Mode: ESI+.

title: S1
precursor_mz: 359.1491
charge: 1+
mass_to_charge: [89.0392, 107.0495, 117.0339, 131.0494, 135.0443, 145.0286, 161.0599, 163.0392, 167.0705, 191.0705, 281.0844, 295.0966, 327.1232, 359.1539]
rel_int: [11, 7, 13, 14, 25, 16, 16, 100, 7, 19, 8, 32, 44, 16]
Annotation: Ion C20H23O6+, likely [M+H]+ of C20H22O6; structure open. Confidence 0.84. Collision energy 27.5.
Peak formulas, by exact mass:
- 89.0392 C7H5+
- 107.0495 C7H7O+
- 117.0339 C8H5O+
- 131.0494 C9H7O+
- 135.0443 C8H7O2+
- 145.0286 C9H5O2+
- 161.0599 C10H9O2+
- 163.0392 C9H7O3+
- 167.0705 C9H11O3+
- 191.0705 C11H11O3+
- 295.0966 C18H15O4+ (loss of C2H8O2)
- 327.1232 C19H19O5+ (loss of CH4O)
- 359.1539 C20H23O6+ precursor

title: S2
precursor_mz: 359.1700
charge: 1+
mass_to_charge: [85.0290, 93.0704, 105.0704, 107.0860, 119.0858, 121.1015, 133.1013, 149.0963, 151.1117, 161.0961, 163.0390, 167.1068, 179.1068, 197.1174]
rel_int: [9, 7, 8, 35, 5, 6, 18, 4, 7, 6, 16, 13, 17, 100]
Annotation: Ion C17H27O8+, likely [M+H]+ of C17H26O8; structure open. Confidence 0.97. Collision energy 27.5.
Peak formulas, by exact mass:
- 85.0290 C4H5O2+
- 93.0704 C7H9+
- 105.0704 C8H9+
- 107.0860 C8H11+
- 119.0858 C9H11+
- 121.1015 C9H13+
- 133.1013 C10H13+
- 149.0963 C10H13O+
- 151.1117 C10H15O+
- 161.0961 C11H13O+
- 163.0390 C9H7O3+
- 167.1068 C10H15O2+
- 179.1068 C11H15O2+
- 197.1174 C11H17O3+

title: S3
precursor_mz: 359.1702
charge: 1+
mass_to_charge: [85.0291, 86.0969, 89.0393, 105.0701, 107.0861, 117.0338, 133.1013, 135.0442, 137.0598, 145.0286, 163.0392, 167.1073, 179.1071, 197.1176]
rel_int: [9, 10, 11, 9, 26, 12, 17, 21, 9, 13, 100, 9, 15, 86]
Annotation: Ion C17H27O8+, likely [M+H]+ of C17H26O8; structure open. Confidence 0.96. Collision energy 27.5.
Peak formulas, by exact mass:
- 85.0291 C4H5O2+
- 89.0393 C7H5+
- 105.0701 C8H9+
- 107.0861 C8H11+
- 117.0338 C8H5O+
- 133.1013 C10H13+
- 135.0442 C8H7O2+
- 137.0598 C8H9O2+
- 145.0286 C9H5O2+
- 163.0392 C9H7O3+
- 167.1073 C10H15O2+
- 179.1071 C11H15O2+
- 197.1176 C11H17O3+

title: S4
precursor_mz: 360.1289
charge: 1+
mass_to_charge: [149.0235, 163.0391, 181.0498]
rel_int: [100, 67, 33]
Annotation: Composition C15H22NO9+; not identified further. Class: Organooxygen compounds. Confidence 1.00. Collision energy 27.5.
Peak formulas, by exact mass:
- 149.0235 C8H5O3+
- 163.0391 C9H7O3+
- 181.0498 C9H9O4+

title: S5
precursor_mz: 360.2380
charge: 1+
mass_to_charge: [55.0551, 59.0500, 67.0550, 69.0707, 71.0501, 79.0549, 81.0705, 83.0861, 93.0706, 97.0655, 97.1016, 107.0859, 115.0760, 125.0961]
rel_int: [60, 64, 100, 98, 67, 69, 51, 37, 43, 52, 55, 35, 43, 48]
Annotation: Ion C18H34NO6+, likely [M+NH4]+ of C18H30O6; structure open. Confidence 0.93. Collision energy 27.5.
Peak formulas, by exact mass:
- 55.0551 C4H7+
- 59.0500 C3H7O+
- 67.0550 C5H7+
- 69.0707 C5H9+
- 71.0501 C4H7O+
- 79.0549 C6H7+
- 81.0705 C6H9+
- 83.0861 C6H11+
- 93.0706 C7H9+
- 97.0655 C6H9O+
- 97.1016 C7H13+
- 107.0859 C8H11+
- 115.0760 C6H11O2+
- 125.0961 C8H13O+

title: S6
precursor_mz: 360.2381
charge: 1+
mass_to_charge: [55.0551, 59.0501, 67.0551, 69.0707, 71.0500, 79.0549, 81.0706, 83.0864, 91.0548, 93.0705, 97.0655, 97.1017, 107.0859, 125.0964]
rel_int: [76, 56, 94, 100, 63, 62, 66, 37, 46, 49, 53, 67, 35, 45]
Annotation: Ion C18H34NO6+, likely [M+NH4]+ of C18H30O6; structure open. Confidence 0.94. Collision energy 27.5.
Peak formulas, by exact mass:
- 55.0551 C4H7+
- 59.0501 C3H7O+
- 67.0551 C5H7+
- 69.0707 C5H9+
- 71.0500 C4H7O+
- 79.0549 C6H7+
- 81.0706 C6H9+
- 83.0864 C6H11+
- 91.0548 C7H7+
- 93.0705 C7H9+
- 97.0655 C6H9O+
- 97.1017 C7H13+
- 107.0859 C8H11+
- 125.0964 C8H13O+

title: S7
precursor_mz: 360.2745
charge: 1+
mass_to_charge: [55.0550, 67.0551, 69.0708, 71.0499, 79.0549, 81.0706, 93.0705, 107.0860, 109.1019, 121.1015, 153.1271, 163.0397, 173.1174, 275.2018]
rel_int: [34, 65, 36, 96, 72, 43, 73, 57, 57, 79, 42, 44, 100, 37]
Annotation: Ion C19H38NO5+, likely [M+NH4]+ of C19H34O5; structure open. Class: Fatty Acyls. Confidence 0.94. Collision energy 27.5.
Peak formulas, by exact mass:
- 55.0550 C4H7+
- 67.0551 C5H7+
- 69.0708 C5H9+
- 71.0499 C4H7O+
- 79.0549 C6H7+
- 81.0706 C6H9+
- 93.0705 C7H9+
- 107.0860 C8H11+
- 109.1019 C8H13+
- 121.1015 C9H13+
- 153.1271 C10H17O+
- 173.1174 C9H17O3+
- 275.2018 C18H27O2+ (loss of CH11NO3)

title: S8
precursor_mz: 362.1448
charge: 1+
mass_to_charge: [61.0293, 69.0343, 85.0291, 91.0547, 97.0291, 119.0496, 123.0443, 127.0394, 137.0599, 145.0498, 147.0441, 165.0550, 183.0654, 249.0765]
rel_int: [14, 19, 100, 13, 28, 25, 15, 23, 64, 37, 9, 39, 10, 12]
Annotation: Ion C15H24NO9+, likely [M+NH4]+ of C15H20O9; structure open. Confidence 0.95. Collision energy 27.5.
Peak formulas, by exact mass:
- 61.0293 C2H5O2+
- 69.0343 C4H5O+
- 85.0291 C4H5O2+
- 91.0547 C7H7+
- 97.0291 C5H5O2+
- 119.0496 C8H7O+
- 123.0443 C7H7O2+
- 127.0394 C6H7O3+
- 137.0599 C8H9O2+
- 145.0498 C6H9O4+
- 147.0441 C9H7O2+
- 165.0550 C9H9O3+
- 183.0654 C9H11O4+
- 249.0765 C13H13O5+

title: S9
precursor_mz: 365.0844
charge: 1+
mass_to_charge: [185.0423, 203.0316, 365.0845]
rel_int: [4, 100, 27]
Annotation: Ion C15H18NaO9+, likely [M+Na]+ of C15H18O9; structure open. Class: Organooxygen compounds. Confidence 0.99. Collision energy 27.5.
Peak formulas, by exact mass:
- 185.0423 C6H10NaO5+
- 203.0316 C9H8NaO4+
- 365.0845 C15H18NaO9+ precursor

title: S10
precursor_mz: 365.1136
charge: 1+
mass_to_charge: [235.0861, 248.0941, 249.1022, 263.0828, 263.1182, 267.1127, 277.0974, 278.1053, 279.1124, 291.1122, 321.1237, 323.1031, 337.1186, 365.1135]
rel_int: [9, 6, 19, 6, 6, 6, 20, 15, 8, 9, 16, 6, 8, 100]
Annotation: Ion C20H17N2O5+, likely [M+H]+ of C20H16N2O5; structure open. Confidence 0.98. Collision energy 27.5.
Peak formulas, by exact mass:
- 248.0941 C16H12N2O+•
- 249.1022 C16H13N2O+
- 263.0828 C16H11N2O2+
- 263.1182 C17H15N2O+
- 267.1127 C16H15N2O2+ (loss of C4H2O3)
- 277.0974 C17H13N2O2+ (loss of C3H4O3)
- 278.1053 C17H14N2O2+•
- 321.1237 C19H17N2O3+ (loss of CO2)
- 323.1031 C18H15N2O4+ (loss of C2H2O)
- 337.1186 C19H17N2O4+ (loss of CO)
- 365.1135 C20H17N2O5+ precursor
Chance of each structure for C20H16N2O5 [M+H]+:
- 10-Hydroxycamptothecin, CCC1(O)C(=O)OCc2c1cc1n(c2=O)Cc2cc3cc(O)ccc3nc2-1: 0.27
- Cc1ccc2nc3c(c(CO)c2c1)Cn1c-3cc2c(c1=O)COC(=O)CO2: 0.12
- COc1ccc2nc3c(cc2c1)Cn1c-3cc2c(c1=O)COC(=O)CC2O (in silico): 0.03
- other: 0.58

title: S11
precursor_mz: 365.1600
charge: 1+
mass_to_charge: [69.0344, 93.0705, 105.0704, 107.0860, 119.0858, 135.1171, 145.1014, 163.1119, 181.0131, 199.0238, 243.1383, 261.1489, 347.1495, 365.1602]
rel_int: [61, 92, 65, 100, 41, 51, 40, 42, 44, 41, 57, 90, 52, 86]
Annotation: Composition C19H25O7+; not identified further. Confidence 0.99. Collision energy 27.5.
Peak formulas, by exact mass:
- 69.0344 C4H5O+
- 93.0705 C7H9+
- 105.0704 C8H9+
- 107.0860 C8H11+
- 119.0858 C9H11+
- 135.1171 C10H15+
- 145.1014 C11H13+
- 163.1119 C11H15O+
- 181.0131 C8H5O5+
- 199.0238 C8H7O6+
- 243.1383 C16H19O2+
- 261.1489 C16H21O3+
- 347.1495 C19H23O6+ (loss of H2O)
- 365.1602 C19H25O7+ precursor

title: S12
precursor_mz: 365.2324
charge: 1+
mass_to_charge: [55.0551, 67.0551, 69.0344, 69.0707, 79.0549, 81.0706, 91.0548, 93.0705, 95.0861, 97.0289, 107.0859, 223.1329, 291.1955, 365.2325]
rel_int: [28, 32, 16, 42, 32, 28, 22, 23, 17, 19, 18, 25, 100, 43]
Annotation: Composition C21H33O5+; not identified further. Confidence 0.99. Collision energy 27.5.
Peak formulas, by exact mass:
- 55.0551 C4H7+
- 67.0551 C5H7+
- 69.0344 C4H5O+
- 69.0707 C5H9+
- 79.0549 C6H7+
- 81.0706 C6H9+
- 91.0548 C7H7+
- 93.0705 C7H9+
- 95.0861 C7H11+
- 97.0289 C5H5O2+
- 107.0859 C8H11+
- 223.1329 C13H19O3+
- 291.1955 C18H27O3+ (loss of C3H6O2)
- 365.2325 C21H33O5+ precursor

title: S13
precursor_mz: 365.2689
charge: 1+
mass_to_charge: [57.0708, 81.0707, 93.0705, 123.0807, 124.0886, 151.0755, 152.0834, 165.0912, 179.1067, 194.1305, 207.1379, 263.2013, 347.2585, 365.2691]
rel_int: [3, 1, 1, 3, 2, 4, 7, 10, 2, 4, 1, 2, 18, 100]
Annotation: Composition C22H37O4+; not identified further. Confidence 1.00. Collision energy 27.5.
Peak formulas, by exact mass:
- 57.0708 C4H9+
- 81.0707 C6H9+
- 93.0705 C7H9+
- 123.0807 C8H11O+
- 151.0755 C9H11O2+
- 152.0834 C9H12O2+•
- 165.0912 C10H13O2+
- 179.1067 C11H15O2+
- 194.1305 C12H18O2+•
- 207.1379 C13H19O2+
- 263.2013 C17H27O2+
- 347.2585 C22H35O3+ (loss of H2O)
- 365.2691 C22H37O4+ precursor

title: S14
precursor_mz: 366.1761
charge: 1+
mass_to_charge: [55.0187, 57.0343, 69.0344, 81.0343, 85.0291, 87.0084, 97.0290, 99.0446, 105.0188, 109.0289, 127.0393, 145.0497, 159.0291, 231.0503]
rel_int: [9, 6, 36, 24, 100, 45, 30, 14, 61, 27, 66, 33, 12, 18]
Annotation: Ion C15H28NO9+, likely [M+NH4]+ of C15H24O9; structure open. Confidence 1.00. Collision energy 27.5.
Peak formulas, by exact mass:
- 55.0187 C3H3O+
- 57.0343 C3H5O+
- 69.0344 C4H5O+
- 81.0343 C5H5O+
- 85.0291 C4H5O2+
- 87.0084 C3H3O3+
- 97.0290 C5H5O2+
- 99.0446 C5H7O2+
- 105.0188 C3H5O4+
- 109.0289 C6H5O2+
- 127.0393 C6H7O3+
- 145.0497 C6H9O4+
- 159.0291 C6H7O5+
Chance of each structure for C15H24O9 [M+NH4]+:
- CCC=CCCOC1OC(COC(=O)CC(=O)O)C(O)C(O)C1O: 0.43
- other: 0.57

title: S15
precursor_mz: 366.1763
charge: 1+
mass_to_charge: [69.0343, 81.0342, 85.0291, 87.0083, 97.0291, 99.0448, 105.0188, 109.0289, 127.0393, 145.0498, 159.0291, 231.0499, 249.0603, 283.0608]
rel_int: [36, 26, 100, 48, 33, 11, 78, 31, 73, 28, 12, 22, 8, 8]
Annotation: Ion C15H28NO9+, likely [M+NH4]+ of C15H24O9; structure open. Confidence 0.99. Collision energy 27.5.
Peak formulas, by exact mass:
- 69.0343 C4H5O+
- 81.0342 C5H5O+
- 85.0291 C4H5O2+
- 87.0083 C3H3O3+
- 97.0291 C5H5O2+
- 99.0448 C5H7O2+
- 105.0188 C3H5O4+
- 109.0289 C6H5O2+
- 127.0393 C6H7O3+
- 145.0498 C6H9O4+
- 159.0291 C6H7O5+
- 249.0603 C9H13O8+
Chance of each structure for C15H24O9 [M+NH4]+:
- CCC=CCCOC1OC(COC(=O)CC(=O)O)C(O)C(O)C1O: 0.43
- other: 0.57

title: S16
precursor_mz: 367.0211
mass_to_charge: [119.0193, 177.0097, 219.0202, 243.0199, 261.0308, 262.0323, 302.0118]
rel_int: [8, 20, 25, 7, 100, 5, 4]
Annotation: No confident match or formula. Collision energy 27.5.

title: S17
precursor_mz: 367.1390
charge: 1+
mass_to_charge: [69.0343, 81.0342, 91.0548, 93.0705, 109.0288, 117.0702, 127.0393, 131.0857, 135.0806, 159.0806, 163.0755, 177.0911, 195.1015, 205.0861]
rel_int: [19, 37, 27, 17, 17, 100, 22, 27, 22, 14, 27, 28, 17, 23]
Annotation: Composition C18H23O8+; not identified further. Confidence 0.99. Collision energy 27.5.
Peak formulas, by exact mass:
- 69.0343 C4H5O+
- 81.0342 C5H5O+
- 91.0548 C7H7+
- 93.0705 C7H9+
- 109.0288 C6H5O2+
- 117.0702 C9H9+
- 127.0393 C6H7O3+
- 131.0857 C10H11+
- 135.0806 C9H11O+
- 159.0806 C11H11O+
- 163.0755 C10H11O2+
- 177.0911 C11H13O2+
- 195.1015 C11H15O3+
- 205.0861 C12H13O3+

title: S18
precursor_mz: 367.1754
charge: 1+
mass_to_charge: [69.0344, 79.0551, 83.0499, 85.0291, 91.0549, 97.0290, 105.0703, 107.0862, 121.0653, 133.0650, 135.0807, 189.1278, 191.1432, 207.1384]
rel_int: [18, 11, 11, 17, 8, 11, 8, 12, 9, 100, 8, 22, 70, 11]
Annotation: Composition C19H27O7+; not identified further. Confidence 0.97. Collision energy 27.5.
Peak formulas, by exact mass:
- 69.0344 C4H5O+
- 79.0551 C6H7+
- 83.0499 C5H7O+
- 85.0291 C4H5O2+
- 91.0549 C7H7+
- 97.0290 C5H5O2+
- 105.0703 C8H9+
- 107.0862 C8H11+
- 121.0653 C8H9O+
- 133.0650 C9H9O+
- 135.0807 C9H11O+
- 189.1278 C13H17O+
- 191.1432 C13H19O+
- 207.1384 C13H19O2+

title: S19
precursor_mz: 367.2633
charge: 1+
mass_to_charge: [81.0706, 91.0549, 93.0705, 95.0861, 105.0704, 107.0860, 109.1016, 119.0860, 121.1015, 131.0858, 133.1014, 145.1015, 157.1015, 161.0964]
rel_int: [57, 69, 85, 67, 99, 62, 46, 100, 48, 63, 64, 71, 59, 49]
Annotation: Composition C25H35O2+; not identified further. Class: Prenol lipids. Confidence 0.99. Collision energy 27.5.
Peak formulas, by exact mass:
- 81.0706 C6H9+
- 91.0549 C7H7+
- 93.0705 C7H9+
- 95.0861 C7H11+
- 105.0704 C8H9+
- 107.0860 C8H11+
- 109.1016 C8H13+
- 119.0860 C9H11+
- 121.1015 C9H13+
- 131.0858 C10H11+
- 133.1014 C10H13+
- 145.1015 C11H13+
- 157.1015 C12H13+
- 161.0964 C11H13O+
Chance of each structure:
- CC(C=O)=CC=CC=C(C)C=CC=C(C)C=CC1C(C)=CC(O)CC1(C)C as [M+H]+: 0.19
- CC(C=O)=CC=CC=C(C)C=CC=C(C)C=CC1(O)C(C)(C)CCCC1(C)O as [M+H-H2O]+: 0.08
- other: 0.73

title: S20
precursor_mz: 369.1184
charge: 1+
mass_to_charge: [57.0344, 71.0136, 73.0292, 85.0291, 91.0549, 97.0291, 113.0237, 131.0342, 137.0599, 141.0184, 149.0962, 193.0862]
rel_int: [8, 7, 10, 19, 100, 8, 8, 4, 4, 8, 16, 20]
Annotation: Composition C17H21O9+; not identified further. Class: Organooxygen compounds. Confidence 0.98. Collision energy 27.5.
Peak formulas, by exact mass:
- 57.0344 C3H5O+
- 71.0136 C3H3O2+
- 73.0292 C3H5O2+
- 85.0291 C4H5O2+
- 91.0549 C7H7+
- 97.0291 C5H5O2+
- 113.0237 C5H5O3+
- 131.0342 C5H7O4+
- 137.0599 C8H9O2+
- 141.0184 C6H5O4+
- 149.0962 C10H13O+
- 193.0862 C11H13O3+

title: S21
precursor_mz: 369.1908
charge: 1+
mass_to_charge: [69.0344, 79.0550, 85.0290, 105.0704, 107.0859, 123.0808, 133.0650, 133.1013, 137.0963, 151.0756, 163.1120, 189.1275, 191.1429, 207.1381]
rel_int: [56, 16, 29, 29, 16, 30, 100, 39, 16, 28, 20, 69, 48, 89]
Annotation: Composition C19H29O7+; not identified further. Confidence 0.93. Collision energy 27.5.
Peak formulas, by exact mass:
- 69.0344 C4H5O+
- 79.0550 C6H7+
- 85.0290 C4H5O2+
- 105.0704 C8H9+
- 107.0859 C8H11+
- 123.0808 C8H11O+
- 133.0650 C9H9O+
- 133.1013 C10H13+
- 137.0963 C9H13O+
- 151.0756 C9H11O2+
- 163.1120 C11H15O+
- 189.1275 C13H17O+
- 191.1429 C13H19O+
- 207.1381 C13H19O2+

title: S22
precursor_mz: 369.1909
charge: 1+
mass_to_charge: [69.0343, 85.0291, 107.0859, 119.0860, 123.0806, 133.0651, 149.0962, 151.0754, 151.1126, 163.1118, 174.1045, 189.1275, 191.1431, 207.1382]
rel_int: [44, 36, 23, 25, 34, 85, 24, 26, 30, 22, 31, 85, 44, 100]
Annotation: Composition C19H29O7+; not identified further. Confidence 0.99. Collision energy 27.5.
Peak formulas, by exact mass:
- 69.0343 C4H5O+
- 85.0291 C4H5O2+
- 107.0859 C8H11+
- 119.0860 C9H11+
- 123.0806 C8H11O+
- 133.0651 C9H9O+
- 149.0962 C10H13O+
- 151.0754 C9H11O2+
- 151.1126 C10H15O+
- 163.1118 C11H15O+
- 174.1045 C12H14O+•
- 189.1275 C13H17O+
- 191.1431 C13H19O+
- 207.1382 C13H19O2+

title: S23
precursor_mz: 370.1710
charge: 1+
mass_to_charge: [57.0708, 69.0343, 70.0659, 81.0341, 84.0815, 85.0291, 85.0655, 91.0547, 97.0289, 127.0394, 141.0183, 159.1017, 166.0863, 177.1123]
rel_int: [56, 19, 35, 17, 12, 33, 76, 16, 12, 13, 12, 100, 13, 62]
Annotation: Composition C14H28NO10+; not identified further. Confidence 1.00. Collision energy 27.5.
Peak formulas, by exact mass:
- 57.0708 C4H9+
- 69.0343 C4H5O+
- 81.0341 C5H5O+
- 85.0291 C4H5O2+
- 85.0655 C5H9O+
- 91.0547 C7H7+
- 97.0289 C5H5O2+
- 127.0394 C6H7O3+
- 141.0183 C6H5O4+
- 159.1017 C8H15O3+
- 166.0863 C9H12NO2+
- 177.1123 C8H17O4+

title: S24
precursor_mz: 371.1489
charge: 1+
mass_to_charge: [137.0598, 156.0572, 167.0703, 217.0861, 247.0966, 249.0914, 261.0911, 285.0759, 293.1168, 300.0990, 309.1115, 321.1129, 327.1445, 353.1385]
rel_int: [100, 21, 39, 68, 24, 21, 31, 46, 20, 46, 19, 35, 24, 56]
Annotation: Composition C21H23O6+; not identified further. Confidence 0.99. Collision energy 27.5.
Peak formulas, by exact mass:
- 137.0598 C8H9O2+
- 156.0572 C11H8O+•
- 167.0703 C9H11O3+
- 217.0861 C13H13O3+
- 247.0966 C14H15O4+
- 249.0914 C17H13O2+
- 261.0911 C18H13O2+
- 285.0759 C16H13O5+ (loss of C5H10O)
- 300.0990 C17H16O5+•
- 321.1129 C20H17O4+ (loss of CH6O2)
- 353.1385 C21H21O5+ (loss of H2O)

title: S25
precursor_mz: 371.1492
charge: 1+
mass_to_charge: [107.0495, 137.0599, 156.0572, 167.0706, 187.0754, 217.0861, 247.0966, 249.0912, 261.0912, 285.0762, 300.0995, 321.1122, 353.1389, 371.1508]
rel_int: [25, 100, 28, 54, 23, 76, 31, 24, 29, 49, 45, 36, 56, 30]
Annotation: The ion is best explained as C21H23O6+. Collision energy 27.5.
Peak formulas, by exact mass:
- 107.0495 C7H7O+
- 137.0599 C8H9O2+
- 156.0572 C11H8O+•
- 167.0706 C9H11O3+
- 187.0754 C12H11O2+
- 217.0861 C13H13O3+
- 247.0966 C14H15O4+
- 249.0912 C17H13O2+
- 261.0912 C18H13O2+
- 285.0762 C16H13O5+ (loss of C5H10O)
- 300.0995 C17H16O5+•
- 321.1122 C20H17O4+ (loss of CH6O2)
- 353.1389 C21H21O5+ (loss of H2O)
- 371.1508 C21H23O6+ precursor

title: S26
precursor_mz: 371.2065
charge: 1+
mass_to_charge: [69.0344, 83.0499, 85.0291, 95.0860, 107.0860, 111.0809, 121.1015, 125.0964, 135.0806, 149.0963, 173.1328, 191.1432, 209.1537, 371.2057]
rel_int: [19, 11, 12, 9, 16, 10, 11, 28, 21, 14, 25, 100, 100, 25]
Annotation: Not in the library, but it fragments like icariside B5 (CC1=CC(=O)CC(C)(C)C1(O)CCC(C)OC1OC(CO)C(O)C(O)C1O) offset by -18.0106 = -H2O. That gives C19H31O7+. Suggests water lost: an anhydro form, or an in-source dehydration ion of the same compound. Treat the relationship as a lead only. Collision energy 27.5.
Peak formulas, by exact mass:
- 69.0344 C4H5O+
- 83.0499 C5H7O+
- 85.0291 C4H5O2+
- 95.0860 C7H11+
- 107.0860 C8H11+
- 111.0809 C7H11O+
- 121.1015 C9H13+
- 125.0964 C8H13O+
- 135.0806 C9H11O+
- 149.0963 C10H13O+
- 173.1328 C13H17+
- 191.1432 C13H19O+
- 209.1537 C13H21O2+
- 371.2057 C19H31O7+ precursor

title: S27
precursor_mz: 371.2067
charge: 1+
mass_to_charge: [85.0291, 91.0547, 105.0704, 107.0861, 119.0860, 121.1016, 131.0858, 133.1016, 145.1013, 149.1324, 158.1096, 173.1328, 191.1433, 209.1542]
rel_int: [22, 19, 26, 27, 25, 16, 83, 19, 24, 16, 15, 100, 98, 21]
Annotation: Composition C19H31O7+; not identified further. Class: Prenol lipids. Confidence 1.00. Collision energy 27.5.
Peak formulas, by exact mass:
- 85.0291 C4H5O2+
- 91.0547 C7H7+
- 105.0704 C8H9+
- 107.0861 C8H11+
- 119.0860 C9H11+
- 121.1016 C9H13+
- 131.0858 C10H11+
- 133.1016 C10H13+
- 145.1013 C11H13+
- 149.1324 C11H17+
- 158.1096 C12H14+•
- 173.1328 C13H17+
- 191.1433 C13H19O+
- 209.1542 C13H21O2+

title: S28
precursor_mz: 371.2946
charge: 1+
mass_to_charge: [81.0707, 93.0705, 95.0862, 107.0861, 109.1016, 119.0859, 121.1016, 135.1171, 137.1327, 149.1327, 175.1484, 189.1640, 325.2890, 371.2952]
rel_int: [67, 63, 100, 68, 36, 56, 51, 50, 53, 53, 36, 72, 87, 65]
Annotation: Level 3: related to the [M+H-H2O]+ ion of Ursolic acid, CC1CCC2(C(=O)O)CCC3(C)C(=CCC4C5(C)CCC(O)C(C)(C)C5CCC43C)C2C1C, with -C5H8 (-68.0626 Da). That gives C25H39O2+. The scaffold is a hypothesis. Collision energy 27.5.
Peak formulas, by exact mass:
- 81.0707 C6H9+
- 93.0705 C7H9+
- 95.0862 C7H11+
- 107.0861 C8H11+
- 109.1016 C8H13+
- 119.0859 C9H11+
- 121.1016 C9H13+
- 135.1171 C10H15+
- 137.1327 C10H17+
- 149.1327 C11H17+
- 175.1484 C13H19+
- 189.1640 C14H21+
- 325.2890 C24H37+ (loss of CH2O2)
- 371.2952 C25H39O2+ precursor

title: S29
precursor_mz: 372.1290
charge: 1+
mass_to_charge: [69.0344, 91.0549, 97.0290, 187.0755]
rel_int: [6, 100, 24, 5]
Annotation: Ion C16H22NO9+, likely [M+NH4]+ of C16H18O9; structure open. Confidence 0.97. Collision energy 27.5.
Peak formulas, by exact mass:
- 69.0344 C4H5O+
- 91.0549 C7H7+
- 97.0290 C5H5O2+
- 187.0755 C12H11O2+

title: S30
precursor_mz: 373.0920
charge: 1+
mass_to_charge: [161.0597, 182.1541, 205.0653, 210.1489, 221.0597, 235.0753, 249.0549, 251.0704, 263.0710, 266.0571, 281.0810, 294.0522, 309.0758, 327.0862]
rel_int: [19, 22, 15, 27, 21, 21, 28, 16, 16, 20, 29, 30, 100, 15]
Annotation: Ion C19H17O8+, likely [M+H]+ of C19H16O8; structure open. Confidence 0.85. Collision energy 27.5.
Peak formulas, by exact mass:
- 161.0597 C10H9O2+
- 205.0653 C15H9O+
- 221.0597 C15H9O2+
- 235.0753 C16H11O2+
- 249.0549 C16H9O3+
- 251.0704 C16H11O3+
- 263.0710 C17H11O3+
- 266.0571 C16H10O4+•
- 281.0810 C17H13O4+ (loss of C2H4O4)
- 294.0522 C17H10O5+•
- 309.0758 C18H13O5+ (loss of CH2O2 + H2O)
- 327.0862 C18H15O6+ (loss of CH2O2)

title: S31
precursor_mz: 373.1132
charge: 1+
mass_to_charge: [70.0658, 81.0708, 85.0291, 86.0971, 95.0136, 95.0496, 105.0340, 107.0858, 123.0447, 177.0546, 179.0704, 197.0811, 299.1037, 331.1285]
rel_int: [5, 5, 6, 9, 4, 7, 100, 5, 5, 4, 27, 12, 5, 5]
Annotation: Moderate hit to 6-(3-benzoyloxy-2-hydroxypropoxy)-3,4,5-trihydroxyoxane-2-carboxylic acid, O=C(OCC(O)COC1OC(C(=O)O)C(O)C(O)C1O)c1ccccc1; C16H20O10 as [M+H]+. The formula is firmer than the structure. Belongs to Organic oxygen compounds / Organooxygen compounds. Collision energy 27.5.
Peak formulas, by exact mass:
- 85.0291 C4H5O2+
- 95.0136 C5H3O2+
- 95.0496 C6H7O+
- 105.0340 C7H5O+
- 123.0447 C7H7O2+
- 177.0546 C10H9O3+
- 179.0704 C10H11O3+
- 197.0811 C10H13O4+

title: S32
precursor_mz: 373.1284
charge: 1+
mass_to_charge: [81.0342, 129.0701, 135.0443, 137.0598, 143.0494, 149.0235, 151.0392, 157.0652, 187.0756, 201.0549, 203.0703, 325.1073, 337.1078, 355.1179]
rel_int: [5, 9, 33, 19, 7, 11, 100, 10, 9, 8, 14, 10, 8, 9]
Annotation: Composition C20H21O7+; not identified further. Class: Furanoid lignans. Confidence 1.00. Collision energy 27.5.
Peak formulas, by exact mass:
- 81.0342 C5H5O+
- 129.0701 C10H9+
- 135.0443 C8H7O2+
- 137.0598 C8H9O2+
- 143.0494 C10H7O+
- 149.0235 C8H5O3+
- 151.0392 C8H7O3+
- 157.0652 C11H9O+
- 187.0756 C12H11O2+
- 201.0549 C12H9O3+
- 203.0703 C12H11O3+
- 325.1073 C19H17O5+ (loss of CH4O2)
- 337.1078 C20H17O5+ (loss of 2 H2O)
- 355.1179 C20H19O6+ (loss of H2O)

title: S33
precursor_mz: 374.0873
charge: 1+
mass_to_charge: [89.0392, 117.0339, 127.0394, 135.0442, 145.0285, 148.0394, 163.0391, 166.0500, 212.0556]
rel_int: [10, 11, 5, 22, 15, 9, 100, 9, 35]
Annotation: Composition C18H16NO8+; not identified further. Confidence 0.99. Collision energy 27.5.
Peak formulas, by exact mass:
- 89.0392 C7H5+
- 117.0339 C8H5O+
- 127.0394 C6H7O3+
- 135.0442 C8H7O2+
- 145.0285 C9H5O2+
- 148.0394 C8H6NO2+
- 163.0391 C9H7O3+
- 166.0500 C8H8NO3+
- 212.0556 C9H10NO5+

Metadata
Source given for the study: Perilla frutescens
Mass spectrometer: Q Exactive
Data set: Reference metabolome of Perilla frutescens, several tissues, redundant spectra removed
